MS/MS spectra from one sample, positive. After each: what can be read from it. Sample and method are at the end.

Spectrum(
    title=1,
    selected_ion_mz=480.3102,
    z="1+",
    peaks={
    339.288: (100, "C21H39O3+"),
    149.131: 37,
    340.290: 36,
    341.303: (33, "C21H41O3+"),
    308.296: (30, "C20H38NO+"),
    265.254: (16, "C18H33O+"),
    121.101: (15, "C9H13+"),
    155.009: (14, "C3H8O5P+"),
    98.985: (14, "H4O4P+"),
    303.338: 14,
    151.153: 13,
    139.112: (13, "C9H15O+"),
    205.121: (13, "C13H17O2+"),
    97.060: 13,
    165.127: (13, "C11H17O+"),
    337.272: (12, "C21H37O3+"),
    225.227: 12,
    370.232: 12,
    107.086: (12, "C8H11+"),
    164.927: 12,
    311.255: 12,
    124.008: 11
}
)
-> Fragments are those of a lysophosphatidylethanolamine. Mass fits LPE 18:1, C23H46NO7P, as [M+H]+. Observed at 6.1 min.

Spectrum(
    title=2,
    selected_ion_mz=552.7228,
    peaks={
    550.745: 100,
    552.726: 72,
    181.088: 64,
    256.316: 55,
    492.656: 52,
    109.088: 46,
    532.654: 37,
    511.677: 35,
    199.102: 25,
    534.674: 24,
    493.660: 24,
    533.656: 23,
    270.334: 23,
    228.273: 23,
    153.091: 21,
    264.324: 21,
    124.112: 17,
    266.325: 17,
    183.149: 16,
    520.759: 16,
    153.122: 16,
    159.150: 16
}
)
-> Not annotated. Observed at 10.3 min.

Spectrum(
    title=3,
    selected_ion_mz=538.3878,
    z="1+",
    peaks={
    397.366: (100, "C25H49O3+"),
    398.370: 12,
    366.374: (11, "C24H48NO+"),
    247.243: (11, "C18H31+"),
    399.376: 9,
    173.020: (8, "C3H10O6P+"),
    265.255: 8,
    520.581: 8,
    264.267: (7, "C18H34N+"),
    265.309: 7,
    258.246: 7,
    367.379: 7,
    104.110: 6,
    123.119: 6,
    247.268: 6,
    270.277: 6,
    113.113: 6,
    286.309: (6, "C18H40NO+"),
    315.961: 5,
    536.576: 5,
    275.794: 5,
    221.170: 5
}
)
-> lysophosphatidylethanolamine; LPE 22:0; C27H56NO7P; [M+H]+. Observed at 8.0 min.

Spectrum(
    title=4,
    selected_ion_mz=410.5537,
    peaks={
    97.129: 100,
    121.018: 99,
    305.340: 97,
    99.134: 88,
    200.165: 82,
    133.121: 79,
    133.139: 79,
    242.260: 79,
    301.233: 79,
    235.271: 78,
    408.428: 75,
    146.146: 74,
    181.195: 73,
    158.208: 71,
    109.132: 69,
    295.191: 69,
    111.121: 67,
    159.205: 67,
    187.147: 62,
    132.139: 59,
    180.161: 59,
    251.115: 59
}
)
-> No confident match or formula. Observed at 11.3 min.

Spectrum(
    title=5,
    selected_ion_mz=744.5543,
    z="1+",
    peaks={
    184.073: (100, "C5H15NO4P+"),
    603.539: 18,
    604.545: (17, "C35H75NO4P+"),
    606.554: 17,
    605.545: 14,
    270.306: 10,
    186.076: 7,
    601.523: 7,
    283.282: 6,
    337.273: (6, "C21H37O3+"),
    164.010: (5, "C4H7NO4P+"),
    265.256: 5,
    138.051: 5,
    451.292: 5,
    115.075: (5, "C6H11O2+"),
    133.087: 5,
    343.220: 5,
    729.604: 5,
    185.077: 5,
    626.517: (5, "C40H68NO4+"),
    409.316: 5,
    131.120: 4
}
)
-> The ion is C41H79NO8P+. Likely class: Glycerophospholipids. Observed at 7.3 min.

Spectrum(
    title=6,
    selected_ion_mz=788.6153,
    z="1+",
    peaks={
    184.073: (100, "C5H15NO4P+"),
    518.313: 15,
    185.075: 12,
    788.615: (8, "C44H87NO8P+ (precursor)"),
    606.554: 7,
    407.175: 6,
    725.541: 5,
    485.261: 5,
    480.299: 5,
    544.334: 5,
    476.295: 5,
    519.323: 5,
    104.110: 5,
    524.364: 5,
    165.163: (5, "C12H21+"),
    136.858: 5,
    124.999: (5, "C2H6O4P+"),
    114.956: 4,
    321.237: 4,
    545.334: 4,
    580.324: 4,
    421.265: 4
}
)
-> phosphatidylcholine; PC 36:1; C44H86NO8P; [M+H]+. Observed at 6.2 min.

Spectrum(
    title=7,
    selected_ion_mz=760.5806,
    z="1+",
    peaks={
    184.072: (100, "C5H15NO4P+"),
    437.191: 25,
    185.079: 14,
    438.200: 13,
    760.583: (13, "C42H83NO8P+ (precursor)"),
    119.084: 10,
    255.033: 8,
    632.227: 8,
    487.303: 8,
    350.349: 7,
    515.205: 7,
    462.950: 7,
    713.431: 7,
    346.346: (6, "C24H44N+"),
    347.308: 6,
    563.892: 6,
    345.207: (6, "C21H29O4+"),
    348.309: (6, "C19H42NO4+"),
    585.112: 6,
    758.556: 6,
    129.100: 5,
    244.273: 5
}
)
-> [M+H]+ of PC 34:1, C42H82NO8P (rule-based lipid annotation). Observed at 5.6 min.

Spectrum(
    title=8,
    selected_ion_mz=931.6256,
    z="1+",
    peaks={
    466.317: (100, "C26H44NO6+"),
    430.295: (83, "C26H40NO4+"),
    448.306: (64, "C26H42NO5+"),
    412.283: (49, "C26H38NO3+"),
    431.303: (32, "C29H39N2O+"),
    467.320: 29,
    449.307: 18,
    413.286: 14,
    468.322: 8,
    466.452: 6,
    400.456: 5,
    438.368: 5,
    339.265: (5, "C19H35N2O3+"),
    858.122: 5,
    319.260: (5, "C16H35N2O4+"),
    451.310: 4,
    328.352: 4,
    488.301: (4, "C28H42NO6+"),
    242.206: 4,
    469.341: (4, "C29H45N2O3+"),
    510.281: 4,
    376.053: 4
}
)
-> The ion is C52H87N2O12+. Observed at 4.7 min.

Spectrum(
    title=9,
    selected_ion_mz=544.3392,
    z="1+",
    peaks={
    184.072: (100, "C5H15NO4P+"),
    104.107: (28, "C5H14NO+"),
    437.189: 24,
    185.088: 16,
    438.196: 13,
    129.080: 12,
    301.119: (12, "C14H22O5P+"),
    124.995: 12,
    364.991: 11,
    161.990: 11,
    208.073: (11, "C7H15NO4P+"),
    105.100: 10,
    264.002: 10,
    199.038: 10,
    184.104: 9,
    460.255: 9,
    483.247: 9,
    139.112: (9, "C9H15O+"),
    285.236: 9,
    288.293: 9,
    494.018: 9,
    123.116: (8, "C9H15+")
}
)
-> LPC 20:4, C28H50NO7P, [M+H]+; lysophosphatidylcholine by its class-specific fragments. The chain is known only by its carbons and double bonds. Observed at 5.5 min.

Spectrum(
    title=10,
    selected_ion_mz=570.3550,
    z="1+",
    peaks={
    184.073: (100, "C5H15NO4P+"),
    313.273: (23, "C19H37O3+"),
    104.108: 22,
    105.108: 18,
    437.190: 16,
    125.002: 13,
    185.077: 13,
    177.115: 13,
    487.195: 12,
    305.110: 11,
    521.171: 11,
    189.095: 11,
    161.013: 10,
    195.145: 10,
    368.006: 10,
    153.075: 10,
    282.270: 10,
    327.197: 10,
    436.004: 10,
    308.945: 9,
    385.277: 9,
    507.256: 9
}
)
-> [M+H]+ of LPC 22:5, C30H52NO7P (rule-based lipid annotation). Double-bond position and branching are not determined. Observed at 5.8 min.

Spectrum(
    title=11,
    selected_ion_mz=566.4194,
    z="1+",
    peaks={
    425.402: 100,
    426.402: 29,
    109.100: (26, "C8H13+"),
    394.407: 16,
    548.576: 15,
    140.147: 14,
    129.052: 14,
    115.075: (12, "C6H11O2+"),
    564.312: 10,
    239.205: 10,
    185.133: (10, "C14H17+"),
    193.164: 10,
    216.061: 9,
    362.179: 9,
    285.286: 9,
    396.444: 9,
    157.104: 9,
    254.237: 9,
    125.073: 9,
    312.329: 9,
    284.290: 8,
    369.364: 8
}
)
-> Lipid: LPE 24:0 (C29H60NO7P, [M+H]+). Branching and the place of the chain on the backbone are not determined. Observed at 9.1 min.

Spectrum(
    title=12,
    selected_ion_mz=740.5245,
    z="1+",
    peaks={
    184.072: (100, "C5H15NO4P+"),
    599.503: (53, "C39H67O4+"),
    603.536: (42, "C39H71O4+"),
    124.086: 40,
    185.076: 29,
    313.269: 25,
    600.507: 25,
    146.980: 18,
    195.000: 15,
    318.166: (14, "C11H29NO7P+"),
    601.504: 14,
    603.630: 14,
    413.267: (12, "C19H42O7P+"),
    725.545: 10,
    473.315: 10,
    323.160: (10, "C14H28O6P+"),
    740.514: (10, "C41H75NO8P+ (precursor)"),
    147.117: (9, "C11H15+"),
    282.148: (9, "C18H20NO2+"),
    368.058: 9,
    683.501: (9, "C39H72O7P+ (C2H3NO lost)"),
    355.217: 9
}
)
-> The ion is C41H75NO8P+. Likely class: Glycerophospholipids. Observed at 8.8 min.

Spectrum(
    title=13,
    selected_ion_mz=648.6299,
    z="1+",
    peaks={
    264.269: (100, "C18H34N+"),
    282.278: (18, "C18H36NO+"),
    252.269: (18, "C17H34N+"),
    265.271: 17,
    282.315: (12, "C19H40N+"),
    266.278: 11,
    283.280: 9,
    646.633: 7,
    510.565: 6,
    648.632: (6, "C42H82NO3+ (precursor)"),
    630.626: 5,
    600.605: (5, "C41H78NO+ (CH4O2 lost)"),
    140.101: 5,
    645.532: 4,
    141.102: 4,
    631.653: 4,
    520.584: (4, "C36H74N+"),
    538.594: 4,
    139.110: 4,
    253.316: 4,
    227.278: 4,
    366.402: 4
}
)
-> [M+H]+ of Cer 18:1;O2/24:1, C42H81NO3 (rule-based lipid annotation). Double-bond positions are not determined. Observed at 12.3 min.

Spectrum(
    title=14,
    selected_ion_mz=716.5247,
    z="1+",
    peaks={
    184.073: (100, "C5H15NO4P+"),
    577.522: (52, "C37H69O4+"),
    575.507: 37,
    578.520: 19,
    576.513: 13,
    185.079: 9,
    579.519: 8,
    313.276: 7,
    109.099: 6,
    579.626: 5,
    146.191: 5,
    321.651: 5,
    267.275: 4,
    338.278: 4,
    164.009: 4,
    306.104: 4,
    605.405: 4,
    152.078: 4,
    339.283: 4,
    154.092: 4,
    239.239: 4,
    656.433: 4
}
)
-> The ion is C39H75NO8P+. Observed at 9.3 min.

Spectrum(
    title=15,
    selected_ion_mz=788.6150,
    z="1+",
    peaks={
    184.072: (100, "C5H15NO4P+"),
    185.075: 19,
    125.002: 14,
    586.999: 14,
    238.072: (13, "C11H12NO5+"),
    377.176: 12,
    492.068: 12,
    263.131: (11, "C18H17NO+•"),
    671.228: 11,
    478.028: 10,
    546.200: 10,
    546.999: 10,
    331.182: 10,
    398.883: 9,
    438.934: 9,
    692.154: 9,
    186.085: 9,
    396.853: 9,
    648.582: 9,
    516.953: 9,
    563.222: 9,
    558.872: 8
}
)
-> Fragments are those of a phosphatidylcholine. Mass fits PC 36:1, C44H86NO8P, as [M+H]+. Sum composition; the individual chains are not resolved. Observed at 4.8 min.

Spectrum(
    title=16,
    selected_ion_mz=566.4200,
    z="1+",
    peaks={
    425.399: (100, "C27H53O3+"),
    266.137: (57, "C14H20NO4+"),
    202.122: (31, "C13H16NO+"),
    394.405: (27, "C26H52NO+"),
    426.402: 22,
    284.283: 19,
    425.448: 18,
    427.411: 18,
    229.986: 17,
    105.076: 16,
    249.133: 16,
    97.107: 14,
    89.868: 14,
    377.211: 14,
    184.141: 14,
    124.015: (13, "C2H7NO3P+"),
    190.134: 13,
    158.961: 13,
    248.130: (12, "C14H18NO3+"),
    226.260: 12,
    270.276: 12,
    285.293: 12
}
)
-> LPE 24:0, C29H60NO7P, [M+H]+; lysophosphatidylethanolamine by its class-specific fragments. Observed at 9.1 min.

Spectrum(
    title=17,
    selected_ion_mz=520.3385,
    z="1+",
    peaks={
    184.073: (100, "C5H15NO4P+"),
    104.107: (19, "C5H14NO+"),
    520.339: (10, "C26H51NO7P+ (precursor)"),
    337.269: 8,
    185.075: 7,
    339.296: 5,
    475.230: 5,
    202.166: 4,
    158.097: 4,
    94.906: 4,
    124.999: (4, "C2H6O4P+"),
    125.020: 4,
    109.101: 4,
    158.035: 4,
    186.881: 4,
    305.106: 4,
    502.318: 4,
    441.181: 4,
    444.247: 4,
    291.067: 4,
    458.198: 4,
    409.187: 4
}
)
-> Fragments are those of a lysophosphatidylcholine. Mass fits LPC 18:2, C26H50NO7P, as [M+H]+. Double-bond position and branching are not determined. Observed at 5.5 min.

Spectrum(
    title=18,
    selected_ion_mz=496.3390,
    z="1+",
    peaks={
    184.072: (100, "C5H15NO4P+"),
    185.074: 23,
    437.200: 16,
    313.281: 15,
    135.148: 14,
    257.209: (12, "C15H29O3+"),
    215.086: 10,
    311.250: 10,
    125.098: 10,
    186.076: 9,
    195.100: 9,
    174.081: 9,
    377.944: 9,
    240.063: (9, "C7H15NO6P+"),
    291.104: 8,
    450.351: 8,
    332.979: 8,
    346.813: 8,
    251.112: 8,
    195.003: 8,
    197.099: 8,
    325.954: 7
}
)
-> Lipid: LPC 16:0 (C24H50NO7P, [M+H]+). Observed at 5.7 min.

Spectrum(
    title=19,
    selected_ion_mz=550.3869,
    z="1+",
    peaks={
    184.073: (100, "C5H15NO4P+"),
    119.086: (36, "C9H11+"),
    104.107: (29, "C5H14NO+"),
    166.061: 21,
    124.997: 20,
    98.984: (18, "H4O4P+"),
    120.089: 16,
    129.093: 12,
    258.141: 12,
    108.084: 12,
    478.331: (11, "C24H49NO6P+ (C4H8O lost)"),
    114.090: 11,
    96.919: 11,
    365.276: 11,
    377.272: 11,
    337.966: 10,
    264.128: 10,
    270.314: (10, "C18H40N+"),
    379.286: 10,
    493.267: 10,
    357.249: 10,
    550.394: 10
}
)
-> lysophosphatidylcholine; LPC 20:1; C28H56NO7P; [M+H]+. Double-bond position and branching are not determined. Observed at 7.1 min.

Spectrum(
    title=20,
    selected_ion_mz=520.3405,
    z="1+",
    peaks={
    184.072: (100, "C5H15NO4P+"),
    139.079: 12,
    502.355: 12,
    78.077: 11,
    296.183: 11,
    335.260: (11, "C24H33N+•"),
    185.074: 11,
    104.107: (10, "C5H14NO+"),
    125.060: (10, "C7H9O2+"),
    303.220: 10,
    423.185: 10,
    399.299: (10, "C23H44O3P+"),
    201.073: 10,
    410.152: 9,
    518.350: 9,
    442.121: 9,
    374.878: 9,
    173.020: (9, "C3H10O6P+"),
    200.904: 9,
    339.290: (9, "C21H39O3+"),
    409.167: 9,
    137.098: 9
}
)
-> Lipid: LPC 18:2 (C26H50NO7P, [M+H]+). Observed at 5.2 min.

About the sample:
Source given for the study: Pseudomonas aeruginosa group
MS platform: maXis
Study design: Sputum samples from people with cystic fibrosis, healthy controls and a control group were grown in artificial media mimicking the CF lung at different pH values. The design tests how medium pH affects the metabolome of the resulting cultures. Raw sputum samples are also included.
Setting: pH 85
Material: sputum culture in artificial CF medium
Title: WinCF pH Experiments
MassIVE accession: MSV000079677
